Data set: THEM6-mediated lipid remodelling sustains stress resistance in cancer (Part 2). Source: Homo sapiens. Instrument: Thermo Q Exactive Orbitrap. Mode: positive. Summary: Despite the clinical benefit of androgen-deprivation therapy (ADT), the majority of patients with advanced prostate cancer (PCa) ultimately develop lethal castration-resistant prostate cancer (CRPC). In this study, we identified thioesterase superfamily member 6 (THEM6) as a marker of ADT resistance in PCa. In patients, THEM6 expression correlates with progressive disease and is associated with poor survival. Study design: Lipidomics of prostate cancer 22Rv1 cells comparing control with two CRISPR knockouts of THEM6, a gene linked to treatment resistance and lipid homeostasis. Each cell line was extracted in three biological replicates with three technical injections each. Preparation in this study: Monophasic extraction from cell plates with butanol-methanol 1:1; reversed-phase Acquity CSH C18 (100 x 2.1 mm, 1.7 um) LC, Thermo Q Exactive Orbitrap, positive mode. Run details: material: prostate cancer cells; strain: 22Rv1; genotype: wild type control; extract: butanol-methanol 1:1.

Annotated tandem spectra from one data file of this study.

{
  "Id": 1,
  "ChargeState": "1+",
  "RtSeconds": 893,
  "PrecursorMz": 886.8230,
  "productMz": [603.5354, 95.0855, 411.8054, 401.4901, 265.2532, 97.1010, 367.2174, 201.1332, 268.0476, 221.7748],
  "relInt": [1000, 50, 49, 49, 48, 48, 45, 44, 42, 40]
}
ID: Likely formula C57H104O5 ([M+NH4]+, ion C57H108NO5+). Likely class: Glycerolipids.
Peaks:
  95.0855 C7H11+
  97.1010 C7H13+
  265.2532 C18H33O+
  603.5354 C39H71O4+

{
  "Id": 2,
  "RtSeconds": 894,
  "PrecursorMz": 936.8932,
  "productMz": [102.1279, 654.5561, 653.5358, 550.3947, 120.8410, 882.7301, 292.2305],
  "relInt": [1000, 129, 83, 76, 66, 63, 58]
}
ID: No confident match or formula.

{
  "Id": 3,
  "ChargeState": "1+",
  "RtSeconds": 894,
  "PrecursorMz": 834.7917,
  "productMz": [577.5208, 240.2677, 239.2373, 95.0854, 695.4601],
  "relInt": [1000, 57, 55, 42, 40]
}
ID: Ion formula probably C53H104NO5+.
Peaks:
  95.0854 C7H11+
  239.2373 C16H31O+
  577.5208 C37H69O4+

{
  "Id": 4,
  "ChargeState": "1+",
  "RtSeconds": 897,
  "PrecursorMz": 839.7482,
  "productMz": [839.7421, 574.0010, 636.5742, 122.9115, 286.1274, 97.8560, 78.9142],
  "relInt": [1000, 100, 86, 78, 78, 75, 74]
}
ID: Unassigned.

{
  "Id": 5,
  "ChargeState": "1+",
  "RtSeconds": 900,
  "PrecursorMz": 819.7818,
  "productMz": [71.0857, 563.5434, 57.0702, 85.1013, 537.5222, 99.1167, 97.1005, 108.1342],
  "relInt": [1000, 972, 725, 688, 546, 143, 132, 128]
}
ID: Likely formula C53H102O5 ([M+H]+, ion C53H103O5+). Likely class: Glycerolipids.
Peaks:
  57.0702 C4H9+
  71.0857 C5H11+
  85.1013 C6H13+
  97.1005 C7H13+
  99.1167 C7H15+

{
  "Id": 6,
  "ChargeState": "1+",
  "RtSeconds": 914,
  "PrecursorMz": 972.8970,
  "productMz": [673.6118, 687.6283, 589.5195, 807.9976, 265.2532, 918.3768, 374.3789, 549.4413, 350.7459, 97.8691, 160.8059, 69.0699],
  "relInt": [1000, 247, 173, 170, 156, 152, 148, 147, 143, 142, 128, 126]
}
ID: Lipid: TG 59:3 (C62H114O6, [M+NH4]+).
Peaks:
  69.0699 C5H9+
  265.2532 C18H33O+
  374.3789 C26H48N+
  549.4413 C33H59NO5+•
  589.5195 C38H69O4+
  673.6118 C44H81O4+
  687.6283 C45H83O4+

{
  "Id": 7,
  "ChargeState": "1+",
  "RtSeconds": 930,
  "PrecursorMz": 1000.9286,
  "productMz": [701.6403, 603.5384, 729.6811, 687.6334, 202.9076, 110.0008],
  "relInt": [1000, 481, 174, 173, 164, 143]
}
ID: [M+NH4]+ of TG 61:3, C64H118O6 (rule-based lipid annotation).

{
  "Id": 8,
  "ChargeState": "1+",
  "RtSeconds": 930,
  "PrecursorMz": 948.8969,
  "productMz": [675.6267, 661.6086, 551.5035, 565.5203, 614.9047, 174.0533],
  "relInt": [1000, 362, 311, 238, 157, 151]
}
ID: [M+NH4]+ of TG 57:1, C60H114O6 (rule-based lipid annotation).
Peaks:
  551.5035 C35H67O4+
  565.5203 C36H69O4+
  675.6267 C44H83O4+

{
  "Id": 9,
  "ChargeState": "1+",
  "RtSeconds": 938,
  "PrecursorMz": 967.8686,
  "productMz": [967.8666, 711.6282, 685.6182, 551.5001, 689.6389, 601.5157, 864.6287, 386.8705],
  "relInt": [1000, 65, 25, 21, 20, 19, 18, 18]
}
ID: Ion formula probably C61H116NaO6+.
Peaks:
  551.5001 C33H68NaO4+
  601.5157 C37H70NaO4+
  711.6282 C45H84NaO4+
  967.8666 C61H116NaO6+ (precursor)

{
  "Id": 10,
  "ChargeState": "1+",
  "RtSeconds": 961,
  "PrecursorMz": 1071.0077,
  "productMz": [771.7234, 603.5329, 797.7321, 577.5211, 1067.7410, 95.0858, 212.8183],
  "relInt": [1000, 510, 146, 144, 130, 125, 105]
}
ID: Ion formula probably C69H132NO6+.
Peaks:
  95.0858 C7H11+
  603.5329 C39H71O4+
  771.7234 C51H95O4+

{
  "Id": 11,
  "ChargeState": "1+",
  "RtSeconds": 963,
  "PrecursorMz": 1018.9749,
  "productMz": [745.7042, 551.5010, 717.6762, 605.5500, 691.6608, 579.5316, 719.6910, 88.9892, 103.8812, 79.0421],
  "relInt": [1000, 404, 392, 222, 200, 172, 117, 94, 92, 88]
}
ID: Lipid: TG 62:1 (C65H124O6, [M+NH4]+).
Peaks:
  605.5500 C39H73O4+
  691.6608 C45H87O4+
  717.6762 C47H89O4+
  719.6910 C47H91O4+
